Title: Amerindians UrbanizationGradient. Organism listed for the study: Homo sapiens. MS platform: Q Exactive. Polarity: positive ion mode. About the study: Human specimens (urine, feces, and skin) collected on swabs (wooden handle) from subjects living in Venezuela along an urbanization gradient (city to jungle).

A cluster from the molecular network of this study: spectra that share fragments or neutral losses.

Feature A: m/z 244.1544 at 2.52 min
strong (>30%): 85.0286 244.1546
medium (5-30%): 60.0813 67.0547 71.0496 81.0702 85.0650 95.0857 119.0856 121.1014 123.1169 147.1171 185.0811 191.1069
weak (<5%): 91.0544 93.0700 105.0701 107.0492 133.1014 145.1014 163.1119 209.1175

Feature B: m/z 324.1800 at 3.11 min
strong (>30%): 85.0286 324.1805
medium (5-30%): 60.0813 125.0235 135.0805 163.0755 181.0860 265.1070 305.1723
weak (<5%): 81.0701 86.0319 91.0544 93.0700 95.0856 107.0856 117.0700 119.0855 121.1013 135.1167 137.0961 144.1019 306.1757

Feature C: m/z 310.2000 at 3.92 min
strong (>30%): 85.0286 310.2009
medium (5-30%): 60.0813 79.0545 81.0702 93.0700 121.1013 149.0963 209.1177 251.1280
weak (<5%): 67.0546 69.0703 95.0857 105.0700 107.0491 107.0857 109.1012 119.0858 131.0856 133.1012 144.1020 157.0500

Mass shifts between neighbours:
C to B: +13.9800, +O -H2
A to C: +66.0456, +C5H6

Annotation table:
C: Level 3: CAR 10:3 | C17H27NO4 | [M+H]+.
B: Composition C17H26NO5+; not identified further. Class: Fatty Acyls. Confidence 0.94.
A: Fragments: 191.1069 C12H15O2+, 185.0811 C9H13O4+, 95.0857 C7H11+, 85.0286 C4H5O2+, 81.0702 C6H9+, 60.0813 C3H10N+. Level 3: CAR 5:1 | C12H21NO4 | [M+H]+.
